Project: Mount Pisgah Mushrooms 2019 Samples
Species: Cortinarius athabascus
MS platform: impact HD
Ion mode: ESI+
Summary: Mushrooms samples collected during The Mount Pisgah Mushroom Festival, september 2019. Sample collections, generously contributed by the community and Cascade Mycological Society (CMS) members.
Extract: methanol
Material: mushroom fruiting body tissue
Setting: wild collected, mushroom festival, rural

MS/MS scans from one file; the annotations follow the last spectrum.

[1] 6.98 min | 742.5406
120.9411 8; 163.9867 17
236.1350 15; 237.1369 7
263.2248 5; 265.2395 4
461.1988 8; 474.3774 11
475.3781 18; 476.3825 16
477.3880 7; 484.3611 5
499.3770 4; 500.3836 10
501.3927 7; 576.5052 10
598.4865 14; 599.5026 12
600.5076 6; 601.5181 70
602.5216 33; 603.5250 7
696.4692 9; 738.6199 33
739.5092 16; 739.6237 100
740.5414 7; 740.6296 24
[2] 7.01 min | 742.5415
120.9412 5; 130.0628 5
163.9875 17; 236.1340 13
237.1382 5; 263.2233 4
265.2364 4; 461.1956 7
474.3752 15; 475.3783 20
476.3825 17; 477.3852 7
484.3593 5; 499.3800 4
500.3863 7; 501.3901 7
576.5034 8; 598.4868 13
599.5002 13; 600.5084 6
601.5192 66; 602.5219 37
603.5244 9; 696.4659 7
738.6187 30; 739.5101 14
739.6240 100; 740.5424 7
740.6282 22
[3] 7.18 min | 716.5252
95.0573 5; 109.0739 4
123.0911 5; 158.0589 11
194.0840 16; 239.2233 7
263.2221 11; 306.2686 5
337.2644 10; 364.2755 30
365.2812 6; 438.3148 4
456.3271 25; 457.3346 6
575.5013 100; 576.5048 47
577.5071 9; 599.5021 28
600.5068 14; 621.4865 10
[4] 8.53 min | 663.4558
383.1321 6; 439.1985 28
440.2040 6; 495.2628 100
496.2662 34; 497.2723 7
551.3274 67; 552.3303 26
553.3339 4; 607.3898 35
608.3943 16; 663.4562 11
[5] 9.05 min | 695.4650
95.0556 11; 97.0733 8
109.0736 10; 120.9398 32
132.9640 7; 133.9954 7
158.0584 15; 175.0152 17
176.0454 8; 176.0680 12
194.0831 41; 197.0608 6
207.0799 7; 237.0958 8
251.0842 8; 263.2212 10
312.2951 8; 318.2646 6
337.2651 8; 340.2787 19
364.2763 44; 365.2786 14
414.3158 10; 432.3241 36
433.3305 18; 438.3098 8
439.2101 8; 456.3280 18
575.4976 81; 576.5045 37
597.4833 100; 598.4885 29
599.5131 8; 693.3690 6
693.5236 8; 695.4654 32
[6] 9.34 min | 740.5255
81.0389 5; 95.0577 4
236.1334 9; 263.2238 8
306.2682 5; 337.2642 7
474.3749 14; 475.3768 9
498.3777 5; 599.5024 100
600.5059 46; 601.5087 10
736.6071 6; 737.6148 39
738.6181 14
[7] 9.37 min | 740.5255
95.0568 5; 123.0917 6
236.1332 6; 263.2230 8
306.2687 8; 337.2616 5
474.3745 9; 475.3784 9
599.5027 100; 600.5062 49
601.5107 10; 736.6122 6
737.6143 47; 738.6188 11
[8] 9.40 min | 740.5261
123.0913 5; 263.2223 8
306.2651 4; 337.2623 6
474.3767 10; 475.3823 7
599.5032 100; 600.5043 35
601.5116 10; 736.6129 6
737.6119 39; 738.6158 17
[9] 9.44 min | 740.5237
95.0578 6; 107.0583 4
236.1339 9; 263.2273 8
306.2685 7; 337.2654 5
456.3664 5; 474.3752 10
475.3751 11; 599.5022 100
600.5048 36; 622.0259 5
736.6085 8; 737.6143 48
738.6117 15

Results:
1 (742.5406): [M+H]+ of PE 36:3, C41H76NO8P (rule-based lipid annotation).
Peak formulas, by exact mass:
601.5181 C39H69O4+
599.5026 C39H67O4+
501.3927 C32H53O4+
500.3836 C28H55NO4P+
499.3770 C25H56O7P+
475.3781 C30H51O4+
2 (742.5415): Lipid: PE 36:3 (C41H76NO8P, [M+H]+). Only the total of carbons and double bonds is known.
Peak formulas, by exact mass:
601.5192 C39H69O4+
600.5084 C35H71NO4P+
599.5002 C39H67O4+
500.3863 C28H55NO4P+
475.3783 C30H51O4+
3 (716.5252): [M+H]+ of PE 34:2, C39H74NO8P (rule-based lipid annotation).
Peak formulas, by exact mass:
621.4865 C34H70O7P+ loss of C5H5NO
575.5013 C37H67O4+
438.3148 C25H45NO3P+
263.2221 C14H31O4+
4 (663.4558): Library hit: Tris(2,4-di-tert-butylphenyl)phosphate; C42H63O4P; [M+H]+; CC(C)(C)c1ccc(OP(=O)(Oc2ccc(C(C)(C)C)cc2C(C)(C)C)Oc2ccc(C(C)(C)C)cc2C(C)(C)C)c(C(C)(C)C)c1.
Peak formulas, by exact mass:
663.4562 C42H64O4P+ (precursor)
607.3898 C38H56O4P+ loss of C4H8
551.3274 C34H48O4P+
5 (695.4650): Lipid PA 34:2 (C37H69O8P, [M+Na]+); chains and positions are not fixed.
Peak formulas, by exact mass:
695.4654 C37H69NaO8P+ (precursor)
597.4833 C37H66NaO4+ loss of H3PO4
432.3241 C27H44O4+•
364.2763 C26H36O+•
263.2212 C14H31O4+
207.0799 C15H11O+
197.0608 C13H9O2+
6 (740.5255): [M+H]+ of PE 36:4, C41H74NO8P (rule-based lipid annotation).
Peak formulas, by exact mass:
599.5024 C39H67O4+
475.3768 C30H51O4+
7 (740.5255): PE 36:4, C41H74NO8P, [M+H]+; phosphatidylethanolamine by its class-specific fragments.
Peak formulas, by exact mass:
599.5027 C39H67O4+
475.3784 C30H51O4+
263.2230 C14H31O4+
8 (740.5261): Fragments are those of a phosphatidylethanolamine. Mass fits PE 36:4, C41H74NO8P, as [M+H]+. Sum composition; the individual chains are not resolved.
Peak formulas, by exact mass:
599.5032 C39H67O4+
306.2651 C16H36NO4+
263.2223 C14H31O4+
9 (740.5237): [M+H]+ of PE 36:4, C41H74NO8P (rule-based lipid annotation).
Peak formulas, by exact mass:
599.5022 C39H67O4+
456.3664 C26H50NO5+
